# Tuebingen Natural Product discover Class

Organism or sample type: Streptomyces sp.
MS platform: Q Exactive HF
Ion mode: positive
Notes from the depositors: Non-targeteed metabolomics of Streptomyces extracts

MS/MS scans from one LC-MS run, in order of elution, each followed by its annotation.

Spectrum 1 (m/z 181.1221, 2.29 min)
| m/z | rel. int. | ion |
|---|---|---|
| 55.018 | 59 | C3H3O+ |
| 79.055 | 138 | C6H7+ |
| 81.070 | 137 | C6H9+ |
| 93.070 | 424 | C7H9+ (C4H8O2 lost) |
| 95.085 | 72 | C7H11+ (C4H6O2 lost) |
| 97.065 | 208 | C6H9O+ (C5H8O lost) |
| 105.070 | 97 | C8H9+ (C3H8O2 lost) |
| 107.086 | 348 | C8H11+ (C3H6O2 lost) |
| 109.065 | 90 | C7H9O+ (C4H8O lost) |
| 119.086 | 191 | C9H11+ (C2H6O2 lost) |
| 121.101 | 899 | C9H13+ (C2H4O2 lost) |
| 123.080 | 106 | C8H11O+ (C3H6O lost) |
| 135.080 | 71 | C9H11O+ (C2H6O lost) |
| 135.117 | 260 | C10H15+ (CH2O2 lost) |
| 139.112 | 181 | C9H15O+ (C2H2O lost) |
| 145.101 | 433 | C11H13+ (2 H2O lost) |
| 163.112 | 999 | C11H15O+ (H2O lost) |
| 181.121 | 352 | C11H17O2+ (precursor) |
Assignment: The ion is C11H17O2+. Estimated probability 1.00.

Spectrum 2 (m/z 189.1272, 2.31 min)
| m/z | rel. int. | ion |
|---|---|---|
| 81.070 | 170 | C6H9+ |
| 91.055 | 174 | C7H7+ (C6H10O lost) |
| 95.086 | 302 | C7H11+ (C6H6O lost) |
| 105.070 | 437 | C8H9+ (C5H8O lost) |
| 119.085 | 633 | C9H11+ (C4H6O lost) |
| 131.086 | 382 | C10H11+ (C3H6O lost) |
| 133.101 | 561 | C10H13+ (C3H4O lost) |
| 143.085 | 208 | C11H11+ (C2H6O lost) |
| 144.045 | 320 |  |
| 147.055 | 334 |  |
| 147.080 | 260 | C10H11O+ (C3H6 lost) |
| 147.116 | 659 | C11H15+ (C2H2O lost) |
| 156.093 | 333 | C12H12+• |
| 161.096 | 196 | C11H13O+ (C2H4 lost) |
| 161.132 | 187 | C12H17+ (CO lost) |
| 168.055 | 466 |  |
| 171.116 | 365 | C13H15+ (H2O lost) |
| 189.127 | 999 | C13H17O+ (precursor) |
Assignment: The ion is C13H17O+. Estimated probability 1.00.

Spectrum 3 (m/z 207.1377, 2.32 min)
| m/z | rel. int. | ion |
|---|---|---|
| 69.034 | 231 | C4H5O+ |
| 85.029 | 787 | C4H5O2+ |
| 105.070 | 412 | C8H9+ |
| 107.086 | 681 | C8H11+ |
| 119.086 | 547 | C9H11+ (C4H8O2 lost) |
| 121.101 | 293 | C9H13+ (C4H6O2 lost) |
| 123.080 | 409 | C8H11O+ (C5H8O lost) |
| 123.117 | 359 | C9H15+ (C4H4O2 lost) |
| 131.085 | 386 | C10H11+ (C3H8O2 lost) |
| 133.101 | 601 | C10H13+ (C3H6O2 lost) |
| 147.080 | 297 | C10H11O+ (C3H8O lost) |
| 147.117 | 577 | C11H15+ (C2H4O2 lost) |
| 149.096 | 999 | C10H13O+ (C3H6O lost) |
| 151.075 | 400 | C9H11O2+ (C4H8 lost) |
| 161.096 | 388 | C11H13O+ (C2H6O lost) |
| 165.127 | 298 | C11H17O+ (C2H2O lost) |
| 189.127 | 637 | C13H17O+ (H2O lost) |
| 207.138 | 991 | C13H19O2+ (precursor) |
Assignment: The ion is C13H19O2+. Estimated probability 0.99.
Candidates for C13H18O2 [M+H]+, with the chance of each: CC1=C(C(=O)C=CCO)C(C)(C)CC=C1: 10% | CC(=O)C=C(O)C1=C(C)C=CCC1(C)C: 9% | none of these: 81%

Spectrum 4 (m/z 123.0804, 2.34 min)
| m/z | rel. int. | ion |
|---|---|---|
| 53.039 | 40 |  |
| 55.055 | 67 | C4H7+ (C4H4O lost) |
| 57.071 | 38 |  |
| 67.055 | 258 | C5H7+ (C3H4O lost) |
| 79.055 | 250 | C6H7+ (C2H4O lost) |
| 81.070 | 999 | C6H9+ (C2H2O lost) |
| 93.070 | 42 | C7H9+ (CH2O lost) |
| 95.049 | 303 | C6H7O+ (C2H4 lost) |
| 95.086 | 241 | C7H11+ (CO lost) |
| 105.070 | 33 |  |
| 108.057 | 59 |  |
| 117.967 | 38 |  |
| 123.081 | 850 | C8H11O+ (precursor) |
Assignment: The ion is C8H11O+. Estimated probability 1.00.

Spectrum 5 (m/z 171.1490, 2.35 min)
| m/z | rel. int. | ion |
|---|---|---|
| 55.055 | 101 | C4H7+ |
| 72.045 | 885 | C3H6NO+ (C6H13N lost) |
| 83.086 | 246 | C6H11+ (C3H8N2O lost) |
| 89.071 | 999 | C3H9N2O+ (C6H10 lost) |
| 156.093 | 49 |  |
| 171.149 | 904 | C9H19N2O+ (precursor) |
Assignment: C9H19N2O+; most likely C9H18N2O as [M+H]+. No structure assigned. Estimated probability 0.90.
Candidates for C9H18N2O [M+H]+, with the chance of each: 3-Cyclohexyl-1,1-dimethylurea, CN(C)C(=O)NC1CCCCC1: 28% | none of these: 72%

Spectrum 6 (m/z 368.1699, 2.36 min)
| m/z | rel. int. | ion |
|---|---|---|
| 55.024 | 33 |  |
| 55.055 | 147 | C4H7+ |
| 69.034 | 45 | C4H5O+ |
| 70.066 | 217 | C4H8N+ |
| 71.050 | 61 | C4H7O+ |
| 74.097 | 66 | C4H12N+ |
| 81.034 | 92 | C5H5O+ |
| 83.998 | 34 |  |
| 85.079 | 33 |  |
| 95.049 | 239 | C6H7O+ |
| 97.065 | 75 | C6H9O+ |
| 98.060 | 999 | C5H8NO+ |
| 113.059 | 95 | C6H9O2+ |
| 126.055 | 659 | C6H8NO2+ |
| 144.065 | 90 | C6H10NO3+ |
| 145.991 | 38 |  |
| 261.044 | 35 |  |
Assignment: The ion is C18H26NO7+. Estimated probability 0.99.

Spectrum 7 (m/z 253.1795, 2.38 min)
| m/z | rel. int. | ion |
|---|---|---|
| 57.071 | 58 | C4H9+ |
| 69.070 | 124 | C5H9+ |
| 81.070 | 37 |  |
| 83.050 | 348 | C5H7O+ |
| 97.065 | 55 | C6H9O+ |
| 107.086 | 90 | C8H11+ |
| 119.086 | 497 | C9H11+ |
| 133.101 | 999 | C10H13+ |
| 135.080 | 459 | C9H11O+ |
| 141.054 | 64 | C7H9O3+ |
| 147.080 | 360 |  |
| 161.096 | 86 |  |
| 173.132 | 53 | C13H17+ (C2H8O3 lost) |
| 175.148 | 215 | C13H19+ (C2H6O3 lost) |
| 177.126 | 37 |  |
| 197.117 | 81 | C11H17O3+ (C4H8 lost) |
| 217.159 | 291 | C15H21O+ (2 H2O lost) |
| 235.168 | 51 |  |
Assignment: C15H25O3+; most likely C15H24O3 as [M+H]+. No structure assigned. Estimated probability 0.96.

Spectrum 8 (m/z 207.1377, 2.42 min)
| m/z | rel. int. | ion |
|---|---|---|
| 85.029 | 401 | C4H5O2+ |
| 95.086 | 230 | C7H11+ |
| 105.070 | 653 | C8H9+ |
| 107.086 | 525 | C8H11+ |
| 119.086 | 358 | C9H11+ (C4H8O2 lost) |
| 121.101 | 346 | C9H13+ (C4H6O2 lost) |
| 123.081 | 467 | C8H11O+ (C5H8O lost) |
| 123.117 | 368 | C9H15+ (C4H4O2 lost) |
| 133.101 | 388 | C10H13+ (C3H6O2 lost) |
| 147.117 | 370 | C11H15+ (C2H4O2 lost) |
| 149.096 | 608 | C10H13O+ (C3H6O lost) |
| 151.075 | 236 | C9H11O2+ (C4H8 lost) |
| 161.132 | 242 | C12H17+ (CH2O2 lost) |
| 165.113 | 227 |  |
| 179.060 | 532 |  |
| 189.127 | 574 | C13H17O+ (H2O lost) |
| 192.041 | 280 |  |
| 207.138 | 999 | C13H19O2+ (precursor) |
Assignment: The ion is C13H19O2+. Estimated probability 1.00.

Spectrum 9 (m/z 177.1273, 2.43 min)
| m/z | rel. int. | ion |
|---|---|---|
| 59.050 | 260 | C3H7O+ |
| 69.071 | 106 | C5H9+ |
| 81.070 | 219 | C6H9+ (C6H8O lost) |
| 91.055 | 136 | C7H7+ (C5H10O lost) |
| 93.070 | 237 | C7H9+ (C5H8O lost) |
| 95.086 | 147 | C7H11+ (C5H6O lost) |
| 105.070 | 139 | C8H9+ (C4H8O lost) |
| 107.086 | 400 | C8H11+ (C4H6O lost) |
| 117.070 | 106 | C9H9+ (C3H8O lost) |
| 119.086 | 335 | C9H11+ (C3H6O lost) |
| 121.065 | 139 | C8H9O+ (C4H8 lost) |
| 121.101 | 337 | C9H13+ (C3H4O lost) |
| 131.086 | 202 | C10H11+ (C2H6O lost) |
| 133.101 | 321 | C10H13+ (C2H4O lost) |
| 135.117 | 250 | C10H15+ (C2H2O lost) |
| 149.133 | 150 | C11H17+ (CO lost) |
| 159.117 | 369 | C12H15+ (H2O lost) |
| 177.127 | 999 | C12H17O+ (precursor) |
Assignment: The ion is C12H17O+. Estimated probability 1.00.

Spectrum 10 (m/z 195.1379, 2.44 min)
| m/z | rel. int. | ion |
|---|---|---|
| 71.050 | 165 | C4H7O+ |
| 81.070 | 184 | C6H9+ |
| 85.065 | 133 | C5H9O+ |
| 93.070 | 253 | C7H9+ |
| 95.086 | 141 | C7H11+ |
| 97.065 | 157 | C6H9O+ (C6H10O lost) |
| 107.086 | 319 | C8H11+ (C4H8O2 lost) |
| 119.086 | 272 | C9H11+ (C3H8O2 lost) |
| 121.065 | 234 | C8H9O+ (C4H10O lost) |
| 131.085 | 133 | C10H11+ (C2H8O2 lost) |
| 133.101 | 220 | C10H13+ (C2H6O2 lost) |
| 135.117 | 500 | C10H15+ (C2H4O2 lost) |
| 137.096 | 561 | C9H13O+ (C3H6O lost) |
| 149.132 | 189 | C11H17+ (CH2O2 lost) |
| 159.117 | 999 | C12H15+ (2 H2O lost) |
| 177.127 | 714 | C12H17O+ (H2O lost) |
| 185.071 | 295 |  |
| 195.137 | 460 | C12H19O2+ (precursor) |
Assignment: The ion is C12H19O2+. Estimated probability 1.00.

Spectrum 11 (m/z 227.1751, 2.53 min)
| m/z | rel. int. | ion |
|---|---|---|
| 57.070 | 77 | C4H9+ |
| 72.045 | 49 | C3H6NO+ |
| 86.097 | 999 | C5H12N+ |
| 114.091 | 166 | C6H12NO+ |
| 154.159 | 87 | C10H20N+ (C2H3NO2 lost) |
| 182.154 | 268 | C11H20NO+ (CH3NO lost) |
| 185.070 | 60 |  |
| 199.180 | 47 | C11H23N2O+ (CO lost) |
| 213.066 | 62 |  |
| 227.175 | 285 | C12H23N2O2+ (precursor) |
Assignment: The ion is C12H23N2O2+. Likely class: Carboxylic acids and derivatives. Estimated probability 1.00.

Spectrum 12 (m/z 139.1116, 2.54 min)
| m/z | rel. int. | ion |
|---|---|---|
| 55.018 | 312 | C3H3O+ (C6H12 lost) |
| 55.055 | 119 | C4H7+ (C5H8O lost) |
| 56.965 | 73 |  |
| 69.034 | 103 | C4H5O+ (C5H10 lost) |
| 69.070 | 366 | C5H9+ (C4H6O lost) |
| 71.050 | 61 | C4H7O+ (C5H8 lost) |
| 79.054 | 99 | C6H7+ (C3H8O lost) |
| 81.070 | 122 | C6H9+ (C3H6O lost) |
| 83.049 | 134 | C5H7O+ (C4H8 lost) |
| 93.070 | 215 | C7H9+ (C2H6O lost) |
| 95.085 | 169 | C7H11+ (C2H4O lost) |
| 97.065 | 999 | C6H9O+ (C3H6 lost) |
| 115.970 | 104 |  |
| 116.966 | 101 |  |
| 121.075 | 83 |  |
| 121.101 | 102 | C9H13+ (H2O lost) |
| 124.052 | 120 |  |
| 139.111 | 303 | C9H15O+ (precursor) |
Assignment: The ion is C9H15O+. Estimated probability 1.00.

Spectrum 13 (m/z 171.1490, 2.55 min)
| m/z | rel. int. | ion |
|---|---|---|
| 55.055 | 316 | C4H7+ |
| 67.055 | 36 |  |
| 69.070 | 116 | C5H9+ |
| 72.045 | 871 | C3H6NO+ (C6H13N lost) |
| 79.055 | 37 |  |
| 81.070 | 37 |  |
| 83.086 | 374 | C6H11+ (C3H8N2O lost) |
| 89.071 | 999 | C3H9N2O+ (C6H10 lost) |
| 97.065 | 33 |  |
| 97.101 | 151 | C7H13+ (C2H6N2O lost) |
| 107.085 | 39 |  |
| 125.096 | 42 | C8H13O+ (CH6N2 lost) |
| 156.093 | 35 |  |
| 171.149 | 961 | C9H19N2O+ (precursor) |
Assignment: C9H19N2O+; most likely C9H18N2O as [M+H]+. No structure assigned. Estimated probability 0.90.
Candidates for C9H18N2O [M+H]+, with the chance of each: 3-Cyclohexyl-1,1-dimethylurea, CN(C)C(=O)NC1CCCCC1: 24% | none of these: 76%

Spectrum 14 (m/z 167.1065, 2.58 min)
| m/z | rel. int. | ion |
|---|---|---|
| 55.018 | 82 | C3H3O+ |
| 55.055 | 67 | C4H7+ |
| 69.070 | 158 | C5H9+ (C5H6O2 lost) |
| 79.055 | 263 | C6H7+ (C4H8O2 lost) |
| 81.070 | 79 | C6H9+ (C4H6O2 lost) |
| 83.050 | 142 | C5H7O+ (C5H8O lost) |
| 93.070 | 252 | C7H9+ (C3H6O2 lost) |
| 95.086 | 78 | C7H11+ (C3H4O2 lost) |
| 97.065 | 141 | C6H9O+ (C4H6O lost) |
| 105.070 | 87 | C8H9+ (C2H6O2 lost) |
| 107.086 | 999 | C8H11+ (C2H4O2 lost) |
| 121.065 | 65 | C8H9O+ (C2H6O lost) |
| 121.101 | 247 | C9H13+ (CH2O2 lost) |
| 131.086 | 66 | C10H11+ (2 H2O lost) |
| 139.112 | 150 | C9H15O+ (CO lost) |
| 149.059 | 65 |  |
| 149.096 | 234 | C10H13O+ (H2O lost) |
| 167.106 | 231 | C10H15O2+ (precursor) |
Assignment: The ion is C10H15O2+. Estimated probability 1.00.

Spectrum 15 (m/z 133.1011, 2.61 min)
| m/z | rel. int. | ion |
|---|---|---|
| 88.022 | 679 |  |
| 91.055 | 200 | C7H7+ (C3H6 lost) |
| 93.070 | 34 |  |
| 105.070 | 999 | C8H9+ (C2H4 lost) |
| 115.054 | 32 |  |
| 131.085 | 93 |  |
| 133.101 | 658 | C10H13+ (precursor) |
Assignment: The ion is C10H13+. Estimated probability 1.00.

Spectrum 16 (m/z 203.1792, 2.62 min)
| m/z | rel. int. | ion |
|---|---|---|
| 67.055 | 54 | C5H7+ |
| 69.070 | 58 | C5H9+ |
| 81.070 | 282 | C6H9+ |
| 91.055 | 46 | C7H7+ |
| 93.070 | 112 | C7H9+ |
| 95.086 | 441 | C7H11+ |
| 105.070 | 261 | C8H9+ (C7H14 lost) |
| 107.086 | 263 | C8H11+ (C7H12 lost) |
| 109.101 | 278 | C8H13+ (C7H10 lost) |
| 119.086 | 261 | C9H11+ (C6H12 lost) |
| 121.101 | 124 | C9H13+ (C6H10 lost) |
| 123.117 | 72 | C9H15+ (C6H8 lost) |
| 133.101 | 258 | C10H13+ (C5H10 lost) |
| 147.117 | 585 | C11H15+ (C4H8 lost) |
| 161.133 | 178 | C12H17+ (C3H6 lost) |
| 175.148 | 87 | C13H19+ (C2H4 lost) |
| 185.132 | 37 |  |
| 203.179 | 999 | C15H23+ (precursor) |
Assignment: The ion is C15H23+. Estimated probability 1.00.

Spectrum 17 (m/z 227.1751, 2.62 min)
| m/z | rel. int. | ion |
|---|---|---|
| 69.070 | 55 | C5H9+ |
| 86.097 | 999 | C5H12N+ |
| 114.091 | 126 | C6H12NO+ |
| 154.159 | 321 | C10H20N+ (C2H3NO2 lost) |
| 182.154 | 115 | C11H20NO+ (CH3NO lost) |
| 199.180 | 175 | C11H23N2O+ (CO lost) |
| 227.175 | 279 | C12H23N2O2+ (precursor) |
Assignment: The ion is C12H23N2O2+. Likely class: Carboxylic acids and derivatives. Estimated probability 1.00.

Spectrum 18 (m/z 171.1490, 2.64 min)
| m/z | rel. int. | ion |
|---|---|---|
| 55.055 | 105 | C4H7+ |
| 72.045 | 874 | C3H6NO+ (C6H13N lost) |
| 83.086 | 226 | C6H11+ (C3H8N2O lost) |
| 89.071 | 999 | C3H9N2O+ (C6H10 lost) |
| 171.149 | 884 | C9H19N2O+ (precursor) |
Assignment: C9H19N2O+; most likely C9H18N2O as [M+H]+. No structure assigned. Estimated probability 0.90.
Candidates for C9H18N2O [M+H]+, with the chance of each: 3-Cyclohexyl-1,1-dimethylurea, CN(C)C(=O)NC1CCCCC1: 28% | none of these: 72%

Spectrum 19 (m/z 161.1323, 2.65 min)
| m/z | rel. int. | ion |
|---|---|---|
| 55.055 | 35 | C4H7+ |
| 67.055 | 73 | C5H7+ (C7H10 lost) |
| 69.070 | 64 | C5H9+ (C7H8 lost) |
| 79.055 | 28 |  |
| 81.070 | 295 | C6H9+ (C6H8 lost) |
| 91.055 | 106 | C7H7+ (C5H10 lost) |
| 93.070 | 99 | C7H9+ (C5H8 lost) |
| 95.086 | 50 | C7H11+ (C5H6 lost) |
| 105.070 | 714 | C8H9+ (C4H8 lost) |
| 107.086 | 33 | C8H11+ (C4H6 lost) |
| 119.086 | 735 | C9H11+ (C3H6 lost) |
| 133.065 | 120 |  |
| 133.101 | 330 | C10H13+ (C2H4 lost) |
| 137.987 | 33 |  |
| 161.132 | 999 | C12H17+ (precursor) |
Assignment: The ion is C12H17+. Estimated probability 0.99.

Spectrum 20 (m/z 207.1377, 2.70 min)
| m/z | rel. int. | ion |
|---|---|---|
| 55.055 | 274 | C4H7+ |
| 57.034 | 117 | C3H5O+ |
| 79.055 | 115 | C6H7+ |
| 81.070 | 138 | C6H9+ |
| 83.050 | 999 | C5H7O+ |
| 93.070 | 118 | C7H9+ |
| 105.070 | 371 | C8H9+ |
| 109.065 | 205 | C7H9O+ (C6H10O lost) |
| 119.086 | 165 | C9H11+ (C4H8O2 lost) |
| 123.080 | 763 | C8H11O+ (C5H8O lost) |
| 133.101 | 172 | C10H13+ (C3H6O2 lost) |
| 147.117 | 299 | C11H15+ (C2H4O2 lost) |
| 151.075 | 206 | C9H11O2+ (C4H8 lost) |
| 161.132 | 173 | C12H17+ (CH2O2 lost) |
| 165.127 | 149 | C11H17O+ (C2H2O lost) |
| 171.117 | 151 | C13H15+ (2 H2O lost) |
| 189.127 | 228 | C13H17O+ (H2O lost) |
| 207.138 | 356 | C13H19O2+ (precursor) |
Assignment: The ion is C13H19O2+. Estimated probability 1.00.

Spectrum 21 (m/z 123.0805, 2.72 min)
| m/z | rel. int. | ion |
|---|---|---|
| 53.039 | 10 |  |
| 55.055 | 48 | C4H7+ (C4H4O lost) |
| 63.975 | 10 |  |
| 65.039 | 14 | C5H5+ (C3H6O lost) |
| 67.055 | 284 | C5H7+ (C3H4O lost) |
| 79.055 | 170 | C6H7+ (C2H4O lost) |
| 81.034 | 57 | C5H5O+ (C3H6 lost) |
| 81.070 | 316 | C6H9+ (C2H2O lost) |
| 93.070 | 58 | C7H9+ (CH2O lost) |
| 95.049 | 152 | C6H7O+ (C2H4 lost) |
| 95.086 | 316 | C7H11+ (CO lost) |
| 100.024 | 10 |  |
| 105.070 | 48 | C8H9+ (H2O lost) |
| 108.057 | 50 | C7H8O+• |
| 123.080 | 999 | C8H11O+ (precursor) |
Assignment: The ion is C8H11O+. Estimated probability 1.00.

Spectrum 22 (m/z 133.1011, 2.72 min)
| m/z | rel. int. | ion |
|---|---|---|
| 55.055 | 42 | C4H7+ (C6H6 lost) |
| 79.055 | 43 | C6H7+ (C4H6 lost) |
| 88.022 | 321 |  |
| 91.055 | 320 | C7H7+ (C3H6 lost) |
| 105.070 | 999 | C8H9+ (C2H4 lost) |
| 131.086 | 65 |  |
| 133.101 | 514 | C10H13+ (precursor) |
Assignment: The ion is C10H13+. Likely class: Benzene and substituted derivatives. Estimated probability 1.00.

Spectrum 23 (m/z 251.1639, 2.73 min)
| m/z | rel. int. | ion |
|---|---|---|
| 69.034 | 332 | C4H5O+ |
| 81.070 | 117 | C6H9+ |
| 93.070 | 85 | C7H9+ |
| 105.070 | 86 | C8H9+ |
| 107.086 | 122 | C8H11+ |
| 119.086 | 112 | C9H11+ |
| 131.085 | 144 | C10H11+ |
| 133.101 | 113 | C10H13+ |
| 145.101 | 159 | C11H13+ |
| 159.080 | 110 |  |
| 159.117 | 113 | C12H15+ (C3H8O3 lost) |
| 175.111 | 999 | C12H15O+ (C3H8O2 lost) |
| 187.148 | 171 | C14H19+ (CH2O2 + H2O lost) |
| 203.143 | 819 | C14H19O+ (CH4O2 lost) |
| 205.158 | 86 |  |
| 215.143 | 228 | C15H19O+ (2 H2O lost) |
| 233.153 | 422 | C15H21O2+ (H2O lost) |
| 251.164 | 178 | C15H23O3+ (precursor) |
Assignment: C15H23O3+; most likely C15H22O3 as [M+H]+. No structure assigned. Estimated probability 0.91.

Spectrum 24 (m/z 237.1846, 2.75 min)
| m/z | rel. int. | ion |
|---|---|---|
| 69.070 | 59 | C5H9+ |
| 81.070 | 123 | C6H9+ |
| 93.070 | 103 | C7H9+ |
| 95.086 | 174 | C7H11+ |
| 107.086 | 290 | C8H11+ |
| 109.101 | 150 | C8H13+ |
| 121.101 | 129 | C9H13+ |
| 123.117 | 73 | C9H15+ |
| 135.117 | 159 | C10H15+ |
| 145.101 | 125 |  |
| 147.117 | 66 | C11H15+ (C4H10O2 lost) |
| 159.117 | 179 | C12H15+ (C3H10O2 lost) |
| 163.112 | 360 | C11H15O+ (C4H10O lost) |
| 163.147 | 109 | C12H19+ (C3H6O2 lost) |
| 177.127 | 107 | C12H17O+ (C3H8O lost) |
| 201.164 | 284 | C15H21+ (2 H2O lost) |
| 219.174 | 999 | C15H23O+ (H2O lost) |
| 237.185 | 521 | C15H25O2+ (precursor) |
Assignment: C15H25O2+; most likely C15H24O2 as [M+H]+. No structure assigned. Estimated probability 0.87.
Candidates for C15H24O2 [M+H]+, with the chance of each: CC(C)=CCCC(C)C12C=CC(C)(CC1)OO2: 10% | none of these: 90%

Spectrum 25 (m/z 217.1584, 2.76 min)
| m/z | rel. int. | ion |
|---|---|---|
| 81.070 | 151 | C6H9+ |
| 95.086 | 150 | C7H11+ |
| 105.070 | 173 | C8H9+ |
| 107.086 | 137 | C8H11+ |
| 109.101 | 131 | C8H13+ |
| 117.070 | 172 | C9H9+ |
| 119.086 | 258 | C9H11+ (C6H10O lost) |
| 129.070 | 999 | C10H9+ (C5H12O lost) |
| 131.085 | 179 | C10H11+ (C5H10O lost) |
| 133.101 | 326 | C10H13+ (C5H8O lost) |
| 143.085 | 243 | C11H11+ (C4H10O lost) |
| 147.080 | 217 | C10H11O+ (C5H10 lost) |
| 157.101 | 232 | C12H13+ (C3H8O lost) |
| 159.117 | 171 | C12H15+ (C3H6O lost) |
| 171.117 | 224 | C13H15+ (C2H6O lost) |
| 189.164 | 171 | C14H21+ (CO lost) |
| 199.148 | 310 | C15H19+ (H2O lost) |
| 217.158 | 571 | C15H21O+ (precursor) |
Assignment: The ion is C15H21O+. Estimated probability 1.00.

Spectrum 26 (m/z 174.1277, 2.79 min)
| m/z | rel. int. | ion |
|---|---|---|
| 84.008 | 14 |  |
| 87.026 | 15 |  |
| 88.022 | 30 |  |
| 97.029 | 19 |  |
| 104.052 | 20 |  |
| 118.065 | 80 | C8H8N+ (C4H8 lost) |
| 129.070 | 31 | C10H9+ (C2H7N lost) |
| 131.073 | 19 |  |
| 131.085 | 31 | C10H11+ (C2H5N lost) |
| 132.080 | 240 | C9H10N+ (C3H6 lost) |
| 133.068 | 17 |  |
| 144.080 | 37 | C10H10N+ (C2H6 lost) |
| 145.089 | 37 | C10H11N+• |
| 159.104 | 65 | C11H13N+• |
| 174.127 | 999 | C12H16N+ (precursor) |
Assignment: C12H16N+; most likely C12H15N as [M+H]+. No structure assigned. Estimated probability 1.00.

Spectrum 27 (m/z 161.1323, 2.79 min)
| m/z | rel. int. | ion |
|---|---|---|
| 55.055 | 53 | C4H7+ |
| 67.055 | 71 | C5H7+ (C7H10 lost) |
| 69.070 | 53 | C5H9+ (C7H8 lost) |
| 81.070 | 197 | C6H9+ (C6H8 lost) |
| 91.055 | 183 | C7H7+ (C5H10 lost) |
| 93.070 | 89 | C7H9+ (C5H8 lost) |
| 95.086 | 53 | C7H11+ (C5H6 lost) |
| 105.070 | 719 | C8H9+ (C4H8 lost) |
| 107.086 | 42 | C8H11+ (C4H6 lost) |
| 114.971 | 39 |  |
| 119.086 | 688 | C9H11+ (C3H6 lost) |
| 133.065 | 326 |  |
| 133.101 | 379 | C10H13+ (C2H4 lost) |
| 137.987 | 65 |  |
| 141.057 | 47 |  |
| 143.086 | 51 |  |
| 150.062 | 63 |  |
| 161.132 | 999 | C12H17+ (precursor) |
Assignment: The ion is C12H17+. Estimated probability 1.00.
Candidates for C12H18O [M+H-H2O]+, with the chance of each: 1-ethenyl-2-methyl-5-prop-1-en-2-ylcyclohex-2-en-1-ol, C=CC1(O)CC(C(=C)C)CC=C1C: 6% | 3-(6,6-dimethyl-2-bicyclo[3.1.1]hept-2-enyl)prop-2-en-1-ol, CC1(C)C2CC=C(C=CCO)C1C2: 4% | none of these: 90%

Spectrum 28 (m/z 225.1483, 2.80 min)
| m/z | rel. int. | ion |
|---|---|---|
| 55.055 | 275 | C4H7+ |
| 57.034 | 116 | C3H5O+ |
| 81.070 | 83 | C6H9+ |
| 83.050 | 999 | C5H7O+ |
| 105.070 | 181 | C8H9+ |
| 107.086 | 79 | C8H11+ |
| 109.065 | 114 | C7H9O+ |
| 119.086 | 100 | C9H11+ |
| 123.080 | 489 | C8H11O+ |
| 133.101 | 143 | C10H13+ (C3H8O3 lost) |
| 147.117 | 165 | C11H15+ (C2H6O3 lost) |
| 151.075 | 100 | C9H11O2+ (C4H10O lost) |
| 151.111 | 98 | C10H15O+ (C3H6O2 lost) |
| 161.132 | 139 | C12H17+ (CH2O2 + H2O lost) |
| 165.127 | 88 | C11H17O+ (C2H4O2 lost) |
| 171.117 | 85 | C13H15+ (3 H2O lost) |
| 189.127 | 170 | C13H17O+ (2 H2O lost) |
| 207.138 | 253 | C13H19O2+ (H2O lost) |
Assignment: The ion is C13H21O3+. Estimated probability 1.00.

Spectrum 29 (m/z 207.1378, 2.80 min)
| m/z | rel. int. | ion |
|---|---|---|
| 55.055 | 250 | C4H7+ |
| 79.055 | 116 | C6H7+ |
| 81.070 | 140 | C6H9+ |
| 83.050 | 999 | C5H7O+ |
| 105.070 | 378 | C8H9+ |
| 107.086 | 125 | C8H11+ |
| 109.065 | 210 | C7H9O+ (C6H10O lost) |
| 119.086 | 179 | C9H11+ (C4H8O2 lost) |
| 123.080 | 778 | C8H11O+ (C5H8O lost) |
| 133.101 | 195 | C10H13+ (C3H6O2 lost) |
| 147.117 | 346 | C11H15+ (C2H4O2 lost) |
| 151.075 | 199 | C9H11O2+ (C4H8 lost) |
| 151.112 | 122 | C10H15O+ (C3H4O lost) |
| 161.132 | 189 | C12H17+ (CH2O2 lost) |
| 165.127 | 160 | C11H17O+ (C2H2O lost) |
| 171.117 | 154 | C13H15+ (2 H2O lost) |
| 189.127 | 238 | C13H17O+ (H2O lost) |
| 207.138 | 486 | C13H19O2+ (precursor) |
Assignment: The ion is C13H19O2+. Estimated probability 1.00.
